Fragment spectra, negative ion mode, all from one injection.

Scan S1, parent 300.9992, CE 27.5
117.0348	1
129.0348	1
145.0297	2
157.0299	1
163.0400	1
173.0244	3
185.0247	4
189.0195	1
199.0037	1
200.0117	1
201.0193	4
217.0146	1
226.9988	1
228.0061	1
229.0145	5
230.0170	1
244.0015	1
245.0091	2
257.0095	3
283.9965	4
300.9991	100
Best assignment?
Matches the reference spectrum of Ellagic acid. Formula C14H6O8, ion [M-H]-, structure c1(O)cc2c(=O)oc3c(O)c(O)cc4c(=O)oc(c1O)c2c34. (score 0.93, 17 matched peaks).

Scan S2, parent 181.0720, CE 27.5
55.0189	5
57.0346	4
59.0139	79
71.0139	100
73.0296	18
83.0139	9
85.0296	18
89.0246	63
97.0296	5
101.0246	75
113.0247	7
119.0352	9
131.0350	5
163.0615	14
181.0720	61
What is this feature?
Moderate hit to Mannitol, OCC(O)C(O)C(O)C(O)CO; C6H14O6 as [M-H]-. The formula is firmer than the structure.
Peak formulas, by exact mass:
- 55.0189 C3H3O-
- 57.0346 C3H5O-
- 59.0139 C2H3O2-
- 71.0139 C3H3O2-
- 73.0296 C3H5O2-
- 83.0139 C4H3O2- loss of C2H10O4
- 85.0296 C4H5O2- loss of C2H8O4
- 89.0246 C3H5O3- loss of C3H8O3
- 97.0296 C5H5O2- loss of CH8O4
- 101.0246 C4H5O3- loss of C2H8O3
- 113.0247 C5H5O3- loss of CH8O3
- 119.0352 C4H7O4- loss of C2H6O2
- 131.0350 C5H7O4- loss of CH6O2
- 163.0615 C6H11O5- loss of H2O
- 181.0720 C6H13O6- (precursor)

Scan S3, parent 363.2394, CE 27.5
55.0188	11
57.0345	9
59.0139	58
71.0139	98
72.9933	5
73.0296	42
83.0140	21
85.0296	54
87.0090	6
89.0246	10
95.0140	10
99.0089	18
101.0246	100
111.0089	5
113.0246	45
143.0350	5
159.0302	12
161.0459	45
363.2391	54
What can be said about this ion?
C18H35O7-; most likely C18H36O7 as [M-H]-. No structure assigned. Estimated probability 1.00.
Peak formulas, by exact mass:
- 55.0188 C3H3O-
- 57.0345 C3H5O-
- 59.0139 C2H3O2-
- 71.0139 C3H3O2-
- 72.9933 C2HO3-
- 73.0296 C3H5O2-
- 83.0140 C4H3O2-
- 85.0296 C4H5O2-
- 87.0090 C3H3O3-
- 89.0246 C3H5O3-
- 95.0140 C5H3O2-
- 99.0089 C4H3O3-
- 101.0246 C4H5O3-
- 111.0089 C5H3O3-
- 113.0246 C5H5O3-
- 143.0350 C6H7O4-
- 159.0302 C6H7O5-
- 161.0459 C6H9O5-
- 363.2391 C18H35O7- (precursor)

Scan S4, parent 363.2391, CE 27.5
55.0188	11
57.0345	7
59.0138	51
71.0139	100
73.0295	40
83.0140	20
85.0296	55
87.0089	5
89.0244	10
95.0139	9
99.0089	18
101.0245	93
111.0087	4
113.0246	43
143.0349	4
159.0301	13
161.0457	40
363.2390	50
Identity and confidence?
C18H35O7-; most likely C18H36O7 as [M-H]-. No structure assigned. Estimated probability 1.00.
Peak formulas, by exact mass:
- 55.0188 C3H3O-
- 57.0345 C3H5O-
- 59.0138 C2H3O2-
- 71.0139 C3H3O2-
- 73.0295 C3H5O2-
- 83.0140 C4H3O2-
- 85.0296 C4H5O2-
- 87.0089 C3H3O3-
- 89.0244 C3H5O3-
- 95.0139 C5H3O2-
- 99.0089 C4H3O3-
- 101.0245 C4H5O3-
- 111.0087 C5H3O3-
- 113.0246 C5H5O3-
- 143.0349 C6H7O4-
- 159.0301 C6H7O5-
- 161.0457 C6H9O5-
- 363.2390 C18H35O7- (precursor)

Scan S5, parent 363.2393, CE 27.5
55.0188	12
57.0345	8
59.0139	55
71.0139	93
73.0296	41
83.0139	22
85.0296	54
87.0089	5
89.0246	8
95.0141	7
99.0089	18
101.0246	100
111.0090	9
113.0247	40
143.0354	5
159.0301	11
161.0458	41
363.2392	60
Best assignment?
C18H35O7-; most likely C18H36O7 as [M-H]-. No structure assigned. Estimated probability 1.00.
Peak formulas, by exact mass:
- 55.0188 C3H3O-
- 57.0345 C3H5O-
- 59.0139 C2H3O2-
- 71.0139 C3H3O2-
- 73.0296 C3H5O2-
- 83.0139 C4H3O2-
- 85.0296 C4H5O2-
- 87.0089 C3H3O3-
- 89.0246 C3H5O3-
- 95.0141 C5H3O2-
- 99.0089 C4H3O3-
- 101.0246 C4H5O3-
- 111.0090 C5H3O3-
- 113.0247 C5H5O3-
- 143.0354 C6H7O4-
- 159.0301 C6H7O5-
- 161.0458 C6H9O5-
- 363.2392 C18H35O7- (precursor)

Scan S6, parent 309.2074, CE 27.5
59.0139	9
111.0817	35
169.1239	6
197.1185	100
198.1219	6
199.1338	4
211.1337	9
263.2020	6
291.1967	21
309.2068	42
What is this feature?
Composition C18H29O4-; not identified further. Estimated probability 1.00.
Peak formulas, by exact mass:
- 59.0139 C2H3O2-
- 111.0817 C7H11O-
- 169.1239 C10H17O2-
- 197.1185 C11H17O3-
- 199.1338 C11H19O3-
- 211.1337 C12H19O3- loss of C6H10O
- 263.2020 C17H27O2- loss of CH2O2
- 291.1967 C18H27O3- loss of H2O
- 309.2068 C18H29O4- (precursor)

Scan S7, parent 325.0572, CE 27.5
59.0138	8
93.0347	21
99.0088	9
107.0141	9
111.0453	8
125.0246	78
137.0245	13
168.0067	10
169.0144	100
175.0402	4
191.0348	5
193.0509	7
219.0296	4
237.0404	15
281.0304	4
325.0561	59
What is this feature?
C14H13O9-; most likely C14H14O9 as [M-H]-. No structure assigned. Estimated probability 0.96.
Peak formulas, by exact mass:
- 59.0138 C2H3O2-
- 93.0347 C6H5O-
- 99.0088 C4H3O3-
- 111.0453 C6H7O2-
- 125.0246 C6H5O3-
- 137.0245 C7H5O3-
- 169.0144 C7H5O5-
- 175.0402 C10H7O3-
- 191.0348 C10H7O4-
- 193.0509 C10H9O4-
- 219.0296 C11H7O5-
- 237.0404 C11H9O6- loss of C3H4O3
- 281.0304 C12H9O8- loss of C2H4O
- 325.0561 C14H13O9- (precursor)
Structure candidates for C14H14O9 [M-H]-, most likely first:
- 5-Galloylshikimic acid, O=C(O)C1=CC(O)C(O)C(OC(=O)c2cc(O)c(O)c(O)c2)C1 21%
- O=C(O)C1=CC(O)C(OC(=O)c2cc(O)c(O)c(O)c2)C(O)C1 7%
- other 72%

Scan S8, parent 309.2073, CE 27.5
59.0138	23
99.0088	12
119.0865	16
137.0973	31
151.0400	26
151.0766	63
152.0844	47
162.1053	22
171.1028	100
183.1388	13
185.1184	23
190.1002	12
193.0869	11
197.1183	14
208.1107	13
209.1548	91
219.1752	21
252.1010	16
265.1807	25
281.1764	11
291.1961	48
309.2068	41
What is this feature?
Composition C18H29O4-; not identified further. Estimated probability 1.00.
Peak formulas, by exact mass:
- 59.0138 C2H3O2-
- 99.0088 C4H3O3-
- 119.0865 C9H11-
- 137.0973 C9H13O-
- 151.0400 C8H7O3-
- 151.0766 C9H11O2-
- 152.0844 C9H12O2-•
- 162.1053 C11H14O-•
- 171.1028 C9H15O3-
- 183.1388 C11H19O2-
- 185.1184 C10H17O3-
- 190.1002 C12H14O2-•
- 193.0869 C11H13O3-
- 197.1183 C11H17O3-
- 208.1107 C12H16O3-•
- 209.1548 C13H21O2-
- 219.1752 C15H23O- loss of C3H6O3
- 265.1807 C16H25O3- loss of C2H4O
- 281.1764 C16H25O4- loss of C2H4
- 291.1961 C18H27O3- loss of H2O
- 309.2068 C18H29O4- (precursor)

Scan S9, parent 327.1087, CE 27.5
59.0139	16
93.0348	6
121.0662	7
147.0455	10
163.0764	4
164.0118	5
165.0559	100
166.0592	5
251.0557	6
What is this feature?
C15H19O8-; most likely C15H20O8 as [M-H]-. No structure assigned. Estimated probability 0.96.
Peak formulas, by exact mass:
- 59.0139 C2H3O2-
- 93.0348 C6H5O-
- 121.0662 C8H9O-
- 147.0455 C9H7O2-
- 163.0764 C10H11O2-
- 165.0559 C9H9O3-
- 251.0557 C12H11O6- loss of C3H8O2

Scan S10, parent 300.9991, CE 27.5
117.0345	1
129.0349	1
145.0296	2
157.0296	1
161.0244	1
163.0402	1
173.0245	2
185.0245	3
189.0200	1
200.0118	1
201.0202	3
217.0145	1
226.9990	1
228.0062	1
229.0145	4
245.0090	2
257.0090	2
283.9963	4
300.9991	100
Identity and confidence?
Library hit: Ellagic acid; C14H6O8; [M-H]-; O=c1oc2c(O)c(O)cc3c(=O)oc4c(O)c(O)cc1c4c23. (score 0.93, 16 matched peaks).

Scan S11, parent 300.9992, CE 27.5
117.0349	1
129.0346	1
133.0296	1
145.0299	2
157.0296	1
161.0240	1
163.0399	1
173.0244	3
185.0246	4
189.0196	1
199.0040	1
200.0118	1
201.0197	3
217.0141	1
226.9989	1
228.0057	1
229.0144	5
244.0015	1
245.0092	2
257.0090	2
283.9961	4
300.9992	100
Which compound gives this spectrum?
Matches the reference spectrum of Ellagic acid. Formula C14H6O8, ion [M-H]-, structure O=c1oc2c(O)c(O)cc3c(=O)oc4c(O)c(O)cc1c4c23. Isomers are not excluded. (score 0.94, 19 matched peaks).

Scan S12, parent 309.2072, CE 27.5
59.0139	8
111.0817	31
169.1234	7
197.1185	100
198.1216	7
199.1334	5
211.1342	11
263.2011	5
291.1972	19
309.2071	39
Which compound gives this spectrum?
Composition C18H29O4-; not identified further. Estimated probability 1.00.
Peak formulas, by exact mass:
- 59.0139 C2H3O2-
- 111.0817 C7H11O-
- 169.1234 C10H17O2-
- 197.1185 C11H17O3-
- 199.1334 C11H19O3-
- 211.1342 C12H19O3- loss of C6H10O
- 263.2011 C17H27O2- loss of CH2O2
- 291.1972 C18H27O3- loss of H2O
- 309.2071 C18H29O4- (precursor)

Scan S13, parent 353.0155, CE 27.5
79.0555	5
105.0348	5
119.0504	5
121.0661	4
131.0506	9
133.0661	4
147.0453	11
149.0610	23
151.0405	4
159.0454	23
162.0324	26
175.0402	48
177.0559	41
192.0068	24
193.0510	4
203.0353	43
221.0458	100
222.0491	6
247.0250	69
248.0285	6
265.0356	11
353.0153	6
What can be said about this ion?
C14H9O11-; most likely C14H10O11 as [M-H]-. No structure assigned. Estimated probability 0.99.
Peak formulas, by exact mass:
- 105.0348 C7H5O-
- 159.0454 C10H7O2-
- 162.0324 C9H6O3-•
- 175.0402 C10H7O3-
- 203.0353 C11H7O4-
- 221.0458 C11H9O5-
- 247.0250 C12H7O6-
- 265.0356 C12H9O7- loss of C2O4
- 353.0153 C14H9O11- (precursor)
Structure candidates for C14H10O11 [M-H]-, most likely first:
- O=C(O)C=C(C(=O)O)C1c2c(cc(O)c(O)c2O)C(=O)OC1C(=O)O (in silico) 9%
- Dehydrohexahydroxydiphenic acid, O=C(O)C1=CC(=O)C2(O)Oc3c(O)c(O)cc(C(=O)O)c3C1C2(O)O 4%
- other 87%

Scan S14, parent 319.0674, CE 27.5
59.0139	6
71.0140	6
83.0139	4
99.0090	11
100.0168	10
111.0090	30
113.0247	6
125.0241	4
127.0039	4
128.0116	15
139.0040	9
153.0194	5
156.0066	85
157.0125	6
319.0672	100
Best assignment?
C12H15O10-; most likely C12H16O10 as [M-H]-. No structure assigned. Estimated probability 1.00.
Peak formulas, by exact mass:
- 59.0139 C2H3O2-
- 71.0140 C3H3O2-
- 83.0139 C4H3O2-
- 99.0090 C4H3O3-
- 111.0090 C5H3O3-
- 113.0247 C5H5O3-
- 125.0241 C6H5O3-
- 127.0039 C5H3O4-
- 128.0116 C5H4O4-•
- 153.0194 C7H5O4-
- 156.0066 C6H4O5-•
- 319.0672 C12H15O10- (precursor)

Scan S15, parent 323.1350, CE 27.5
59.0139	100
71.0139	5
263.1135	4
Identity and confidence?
Composition C13H23O9-; not identified further. Estimated probability 1.00.
Peak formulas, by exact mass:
- 59.0139 C2H3O2-
- 71.0139 C3H3O2-
- 263.1135 C11H19O7- loss of C2H4O2

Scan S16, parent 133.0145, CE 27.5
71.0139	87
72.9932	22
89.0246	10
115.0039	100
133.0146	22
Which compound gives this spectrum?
Composition C4H5O5-; not identified further. Likely class: Hydroxy acids and derivatives. Estimated probability 1.00.
Peak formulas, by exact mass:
- 71.0139 C3H3O2- loss of CH2O3
- 72.9932 C2HO3- loss of C2H4O2
- 89.0246 C3H5O3- loss of CO2
- 115.0039 C4H3O4- loss of H2O
- 133.0146 C4H5O5- (precursor)

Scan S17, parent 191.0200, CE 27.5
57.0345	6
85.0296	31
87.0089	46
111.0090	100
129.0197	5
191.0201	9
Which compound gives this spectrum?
Putatively Citric acid (C6H8O7, [M-H]-): O=C(O)CC(O)(CC(=O)O)C(=O)O.
Peak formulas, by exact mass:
- 57.0345 C3H5O-
- 85.0296 C4H5O2-
- 87.0089 C3H3O3-
- 111.0090 C5H3O3- loss of CH4O4
- 129.0197 C5H5O4- loss of CH2O3
- 191.0201 C6H7O7- (precursor)

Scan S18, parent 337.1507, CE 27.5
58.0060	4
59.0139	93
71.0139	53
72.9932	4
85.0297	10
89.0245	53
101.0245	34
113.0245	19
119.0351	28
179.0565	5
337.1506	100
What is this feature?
Composition C14H25O9-; not identified further. Estimated probability 1.00.
Peak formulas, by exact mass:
- 59.0139 C2H3O2-
- 71.0139 C3H3O2-
- 72.9932 C2HO3-
- 85.0297 C4H5O2-
- 89.0245 C3H5O3-
- 101.0245 C4H5O3-
- 113.0245 C5H5O3-
- 119.0351 C4H7O4-
- 179.0565 C6H11O6-
- 337.1506 C14H25O9- (precursor)

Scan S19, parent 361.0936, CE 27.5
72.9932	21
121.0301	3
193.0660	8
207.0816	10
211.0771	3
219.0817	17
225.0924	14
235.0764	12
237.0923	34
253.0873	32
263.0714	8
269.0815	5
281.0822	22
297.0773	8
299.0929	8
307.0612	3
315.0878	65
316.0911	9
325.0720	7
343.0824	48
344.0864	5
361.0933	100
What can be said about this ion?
Composition C18H17O8-; not identified further. Estimated probability 1.00.
Peak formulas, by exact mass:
- 72.9932 C2HO3-
- 121.0301 C7H5O2-
- 193.0660 C14H9O-
- 207.0816 C15H11O-
- 211.0771 C14H11O2-
- 219.0817 C16H11O-
- 225.0924 C15H13O2-
- 235.0764 C16H11O2-
- 237.0923 C16H13O2-
- 253.0873 C16H13O3-
- 263.0714 C17H11O3- loss of CH6O5
- 269.0815 C16H13O4- loss of C2H4O4
- 281.0822 C17H13O4- loss of CH4O4
- 297.0773 C17H13O5- loss of CH2O2 + H2O
- 299.0929 C17H15O5- loss of CH2O3
- 307.0612 C18H11O5- loss of 3 H2O
- 315.0878 C17H15O6- loss of CH2O2
- 325.0720 C18H13O6- loss of 2 H2O
- 343.0824 C18H15O7- loss of H2O
- 361.0933 C18H17O8- (precursor)

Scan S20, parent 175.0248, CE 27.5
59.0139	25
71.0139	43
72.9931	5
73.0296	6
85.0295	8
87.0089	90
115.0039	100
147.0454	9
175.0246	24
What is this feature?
[M-H]-, C6H8O6, O=C1OC(C(O)CO)C(O)=C1O, Ascorbic acid [level 2] Ambiguous: OCC(O)c1oc(O)c(O)c1O fits too. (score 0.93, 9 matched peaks).
Peak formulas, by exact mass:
- 59.0139 C2H3O2-
- 71.0139 C3H3O2-
- 72.9931 C2HO3-
- 73.0296 C3H5O2-
- 85.0295 C4H5O2- loss of C2H2O4
- 87.0089 C3H3O3- loss of C3H4O3
- 115.0039 C4H3O4- loss of C2H4O2
- 175.0246 C6H7O6- (precursor)

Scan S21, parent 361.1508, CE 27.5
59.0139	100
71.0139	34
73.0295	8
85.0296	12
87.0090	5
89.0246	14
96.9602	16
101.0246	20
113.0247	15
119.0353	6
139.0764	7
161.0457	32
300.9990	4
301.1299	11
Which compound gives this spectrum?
Composition C16H25O9-; not identified further. Estimated probability 1.00.
Peak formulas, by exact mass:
- 59.0139 C2H3O2-
- 71.0139 C3H3O2-
- 73.0295 C3H5O2-
- 85.0296 C4H5O2-
- 87.0090 C3H3O3-
- 89.0246 C3H5O3-
- 101.0246 C4H5O3-
- 113.0247 C5H5O3-
- 119.0353 C4H7O4-
- 139.0764 C8H11O2-
- 161.0457 C6H9O5-
- 301.1299 C14H21O7- loss of C2H4O2

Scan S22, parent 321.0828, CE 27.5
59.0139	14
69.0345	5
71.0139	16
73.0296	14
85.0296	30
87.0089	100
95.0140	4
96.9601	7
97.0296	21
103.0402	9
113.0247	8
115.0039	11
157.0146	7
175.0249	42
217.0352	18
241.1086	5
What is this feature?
C12H17O10-; most likely C12H18O10 as [M-H]-. No structure assigned. Estimated probability 0.99.
Peak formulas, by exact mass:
- 59.0139 C2H3O2-
- 69.0345 C4H5O-
- 71.0139 C3H3O2-
- 73.0296 C3H5O2-
- 85.0296 C4H5O2-
- 87.0089 C3H3O3-
- 95.0140 C5H3O2-
- 97.0296 C5H5O2-
- 103.0402 C4H7O3-
- 113.0247 C5H5O3-
- 115.0039 C4H3O4-
- 157.0146 C6H5O5-
- 175.0249 C6H7O6-
- 217.0352 C8H9O7-
Structure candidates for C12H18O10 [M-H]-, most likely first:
- Lepidimoic acid, CC1OC(O)C(OC2OC(C(=O)O)=CC(O)C2O)C(O)C1O 18%
- CC(O)C(O)C(O)C(C=O)OC1OC(C(=O)O)=CC(O)C1O 6%
- CC(O)C1OC(O)C(OC2OC(C(=O)O)=CC(O)C2O)C1O 6%
- O=C1OC(C(O)CO)C(O)=C1OC1OC(CO)C(O)CC1O 3%
- other 67%

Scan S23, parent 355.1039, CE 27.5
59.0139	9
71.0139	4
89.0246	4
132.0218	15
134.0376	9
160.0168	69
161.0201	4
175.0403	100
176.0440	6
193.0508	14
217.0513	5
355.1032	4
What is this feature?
C16H19O9-; most likely C16H20O9 as [M-H]-. No structure assigned. Likely class: Cinnamic acids and derivatives. Estimated probability 1.00.
Peak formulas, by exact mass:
- 59.0139 C2H3O2-
- 71.0139 C3H3O2-
- 89.0246 C3H5O3-
- 175.0403 C10H7O3-
- 193.0508 C10H9O4-
- 217.0513 C12H9O4-
- 355.1032 C16H19O9- (precursor)
Structure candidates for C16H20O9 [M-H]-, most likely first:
- COc1cc(C=CC(=O)OC2C(O)OC(CO)C(O)C2O)ccc1O 47%
- HY-N2723, COc1cc(C=CC(=O)OCC2OC(O)C(O)C(O)C2O)ccc1O 4%
- Feruloyl Hexoside, COc1cc(C=CC(=O)OC2OC(CO)C(O)C(O)C2O)ccc1O 4%
- other 45%

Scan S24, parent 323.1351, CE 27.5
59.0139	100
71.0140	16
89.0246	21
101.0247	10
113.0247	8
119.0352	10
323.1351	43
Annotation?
Composition C13H23O9-; not identified further. Estimated probability 1.00.
Peak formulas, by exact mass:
- 59.0139 C2H3O2-
- 71.0140 C3H3O2-
- 89.0246 C3H5O3-
- 101.0247 C4H5O3-
- 113.0247 C5H5O3-
- 119.0352 C4H7O4-
- 323.1351 C13H23O9- (precursor)

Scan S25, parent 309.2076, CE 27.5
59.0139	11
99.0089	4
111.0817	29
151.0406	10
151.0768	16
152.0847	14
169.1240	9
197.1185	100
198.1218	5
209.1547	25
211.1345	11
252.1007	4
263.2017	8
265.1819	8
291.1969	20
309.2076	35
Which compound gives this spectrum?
Composition C18H29O4-; not identified further. Estimated probability 1.00.
Peak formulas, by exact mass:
- 59.0139 C2H3O2-
- 99.0089 C4H3O3-
- 111.0817 C7H11O-
- 151.0406 C8H7O3-
- 151.0768 C9H11O2-
- 152.0847 C9H12O2-•
- 169.1240 C10H17O2-
- 197.1185 C11H17O3-
- 209.1547 C13H21O2-
- 211.1345 C12H19O3- loss of C6H10O
- 263.2017 C17H27O2- loss of CH2O2
- 265.1819 C16H25O3- loss of C2H4O
- 291.1969 C18H27O3- loss of H2O
- 309.2076 C18H29O4- (precursor)

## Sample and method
Study organism: Punica granatum
Mass spectrometer: Q Exactive
Study: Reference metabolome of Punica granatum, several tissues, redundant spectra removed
